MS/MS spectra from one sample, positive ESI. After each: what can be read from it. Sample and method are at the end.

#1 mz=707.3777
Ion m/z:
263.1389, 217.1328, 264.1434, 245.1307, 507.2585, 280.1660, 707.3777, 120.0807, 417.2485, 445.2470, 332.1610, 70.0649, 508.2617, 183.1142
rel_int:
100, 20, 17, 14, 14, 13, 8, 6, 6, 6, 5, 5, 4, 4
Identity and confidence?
Likely formula C37H50N6O8 ([M+H]+, ion C37H51N6O8+). Elutes at 256 s.
Peak assignments: 70.0649 = C4H8N+; 217.1328 = C13H17N2O+; 263.1389 = C14H19N2O3+; 280.1660 = C14H22N3O3+; 445.2470 = C28H33N2O3+; 507.2585 = C28H35N4O5+; 707.3777 = C37H51N6O8+ precursor
Ranked candidates for C37H50N6O8 [M+H]+: CCC(C)C(N)C(=O)NC(CO)C(=O)N1CCCC1C(=O)NC(Cc1ccccc1)C(=O)N1CCCC1C(=O)NC(Cc1ccccc1)C(=O)O (in silico): 17%; CC(C)CC(N)C(=O)NC(CO)C(=O)N1CCCC1C(=O)NC(Cc1ccccc1)C(=O)N1CCCC1C(=O)NC(Cc1ccccc1)C(=O)O (in silico): 5%; none of these: 78%

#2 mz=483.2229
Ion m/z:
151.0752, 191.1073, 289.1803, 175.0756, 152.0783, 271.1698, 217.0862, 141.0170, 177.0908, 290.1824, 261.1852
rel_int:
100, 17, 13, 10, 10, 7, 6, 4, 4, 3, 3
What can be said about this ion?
Likely formula C24H34O10 ([M+H]+, ion C24H35O10+). Elutes at 273 s.
Peak assignments: 141.0170 = C6H5O4+; 151.0752 = C9H11O2+; 175.0756 = C11H11O2+; 217.0862 = C13H13O3+; 271.1698 = C18H23O2+; 289.1803 = C18H25O3+ loss of C6H10O7

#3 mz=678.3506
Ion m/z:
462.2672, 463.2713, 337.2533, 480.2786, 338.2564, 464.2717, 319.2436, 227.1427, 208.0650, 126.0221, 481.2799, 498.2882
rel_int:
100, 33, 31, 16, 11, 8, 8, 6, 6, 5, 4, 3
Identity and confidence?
Likely formula C32H55NO12S ([M+H]+, ion C32H56NO12S+). Likely class: Steroids and steroid derivatives. Elutes at 249 s.
Peak assignments: 126.0221 = C2H8NO3S+; 227.1427 = C16H19O+; 319.2436 = C21H35S+; 337.2533 = C24H33O+; 462.2672 = C22H40NO9+
Ranked candidates for C32H55NO12S [M+H]+: CC(CCC(=O)NCCS(=O)(=O)O)C1CCC2C3C(O)CC4CC(OC5OC(CO)C(O)C(O)C5O)CCC4(C)C3CC(O)C12C: 43%; none of these: 57%

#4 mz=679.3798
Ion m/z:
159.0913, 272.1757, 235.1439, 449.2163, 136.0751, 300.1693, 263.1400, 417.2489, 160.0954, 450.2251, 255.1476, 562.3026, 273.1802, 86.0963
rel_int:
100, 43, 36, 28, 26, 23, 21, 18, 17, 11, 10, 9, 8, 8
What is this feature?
Likely formula C36H50N6O7 ([M+H]+, ion C36H51N6O7+). Elutes at 256 s.
Peak assignments: 86.0963 = C5H12N+; 136.0751 = C8H10NO+; 159.0913 = C10H11N2+; 235.1439 = C13H19N2O2+; 263.1400 = C17H17N3+•; 272.1757 = C16H22N3O+; 300.1693 = C17H22N3O2+; 417.2489 = C22H33N4O4+; 449.2163 = C25H29N4O4+; 562.3026 = C31H40N5O5+ loss of C5H11NO2
Ranked candidates for C36H50N6O7 [M+H]+: CC(C)CC(NC(=O)C(Cc1c[nH]c2ccccc12)NC(=O)C(NC(=O)C(N)Cc1ccc(O)cc1)C(C)C)C(=O)NC(C(=O)O)C(C)C (in silico): 6%; CCC(C)C(NC(=O)C(Cc1c[nH]c2ccccc12)NC(=O)C(NC(=O)C(N)Cc1ccc(O)cc1)C(C)C)C(=O)NC(C(=O)O)C(C)C (in silico): 4%; none of these: 90%

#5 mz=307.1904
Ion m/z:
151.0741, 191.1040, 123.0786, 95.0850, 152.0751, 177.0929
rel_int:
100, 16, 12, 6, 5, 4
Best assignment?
Ion formula C18H27O4+; adduct and structure open. This ion alone may not settle the call. Elutes at 275 s.
Peak assignments: 95.0850 = C7H11+; 151.0741 = C9H11O2+ loss of C9H16O2

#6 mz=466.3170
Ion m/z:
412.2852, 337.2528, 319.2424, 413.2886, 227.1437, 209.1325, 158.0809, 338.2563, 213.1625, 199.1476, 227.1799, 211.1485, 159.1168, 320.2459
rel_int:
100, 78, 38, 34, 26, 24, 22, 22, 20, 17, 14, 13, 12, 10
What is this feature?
glycocholic acid, C26H43NO6, [M+H]+, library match (level 2). SMILES C(NC(=O)CCC(C)C1CCC2C3C(O)CC4CC(O)CCC4(C)C3CC(O)C12C)C(=O)O Alternative with the same formula: glycohyocholic acid (CC(CCC(=O)NCC(=O)O)C1CCC2C3C(O)C(O)C4CC(O)CCC4(C)C3CCC12C). Compound class: Lipids and lipid-like molecules > Steroids and steroid derivatives. Elutes at 286 s.
Peak assignments: 158.0809 = C7H12NO3+; 159.1168 = C12H15+; 199.1476 = C15H19+; 209.1325 = C16H17+; 211.1485 = C16H19+; 213.1625 = C16H21+; 227.1437 = C16H19O+; 227.1799 = C17H23+; 319.2424 = C24H31+ loss of C2H13NO6; 337.2528 = C24H33O+ loss of C2H11NO5; 412.2852 = C26H38NO3+ loss of 3 H2O

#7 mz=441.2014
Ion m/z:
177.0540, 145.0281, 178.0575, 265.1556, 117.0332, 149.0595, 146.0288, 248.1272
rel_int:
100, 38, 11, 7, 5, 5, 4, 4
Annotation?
[M+H]+ of C24H28N2O6. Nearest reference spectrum Diferuloyl putrescine, COc1cc(C=CC(=O)NCCCCNC(=O)C=Cc2ccc(O)c(OC)c2)ccc1O; the fit is partial, so an isomer is as likely. Class: Benzenoids > Phenols. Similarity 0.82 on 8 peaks. Elutes at 243 s.
Peak assignments: 117.0332 = C8H5O+; 145.0281 = C9H5O2+; 149.0595 = C9H9O2+; 177.0540 = C10H9O3+; 248.1272 = C14H18NO3+ loss of C10H11NO3

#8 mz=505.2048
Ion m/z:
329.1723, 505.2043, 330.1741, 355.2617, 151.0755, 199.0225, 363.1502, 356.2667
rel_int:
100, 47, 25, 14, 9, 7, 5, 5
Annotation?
Likely formula C24H34O10 ([M+Na]+, ion C24H34NaO10+). Elutes at 274 s.
Peak assignments: 151.0755 = C9H11O2+; 199.0225 = C8H7O6+; 329.1723 = C18H26NaO4+ loss of C6H8O6; 505.2043 = C24H34NaO10+ precursor

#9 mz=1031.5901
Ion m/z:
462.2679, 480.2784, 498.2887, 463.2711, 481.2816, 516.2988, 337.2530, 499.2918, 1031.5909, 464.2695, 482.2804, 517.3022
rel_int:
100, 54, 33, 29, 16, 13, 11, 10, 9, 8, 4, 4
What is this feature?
Ion formula C52H91N2O14S2+; adduct and structure open. Likely class: Steroids and steroid derivatives. Elutes at 260 s.

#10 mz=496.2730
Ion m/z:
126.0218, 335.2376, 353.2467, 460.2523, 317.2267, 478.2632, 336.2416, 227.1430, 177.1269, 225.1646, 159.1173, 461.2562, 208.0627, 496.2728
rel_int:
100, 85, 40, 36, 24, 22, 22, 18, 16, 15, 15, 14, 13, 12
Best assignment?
Ion formula C26H42NO6S+; adduct and structure open. Elutes at 245 s.
Peak assignments: 126.0218 = C2H8NO3S+; 159.1173 = C12H15+; 177.1269 = C12H17O+; 208.0627 = C7H14NO4S+; 227.1430 = C16H19O+; 317.2267 = C24H29+ loss of C2H13NO6S; 335.2376 = C24H31O+ loss of C2H11NO5S; 353.2467 = C24H33O2+ loss of C2H9NO4S; 460.2523 = C26H38NO4S+ loss of 2 H2O; 478.2632 = C26H40NO5S+ loss of H2O; 496.2728 = C26H42NO6S+ precursor

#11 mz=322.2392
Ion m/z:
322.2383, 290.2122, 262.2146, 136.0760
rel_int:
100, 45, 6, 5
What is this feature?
Likely formula C19H31NO3 ([M+H]+, ion C19H32NO3+). Elutes at 290 s.
Peak assignments: 136.0760 = C8H10NO+ loss of C11H22O2; 290.2122 = C18H28NO2+ loss of CH4O; 322.2383 = C19H32NO3+ precursor

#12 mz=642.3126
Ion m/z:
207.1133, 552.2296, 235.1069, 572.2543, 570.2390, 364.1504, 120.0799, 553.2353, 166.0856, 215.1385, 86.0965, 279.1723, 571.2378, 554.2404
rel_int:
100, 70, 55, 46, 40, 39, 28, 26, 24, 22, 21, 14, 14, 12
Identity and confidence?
Likely formula C32H43N5O9 ([M+H]+, ion C32H44N5O9+). Elutes at 244 s.
Peak assignments: 86.0965 = C5H12N+; 166.0856 = C9H12NO2+; 207.1133 = C11H15N2O2+; 215.1385 = C10H19N2O3+; 235.1069 = C12H15N2O3+; 279.1723 = C18H21N3+•; 364.1504 = C17H22N3O6+; 571.2378 = C28H35N4O9+ loss of C4H9N

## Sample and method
Organism: Mus musculus
Acquired on: impact
Method: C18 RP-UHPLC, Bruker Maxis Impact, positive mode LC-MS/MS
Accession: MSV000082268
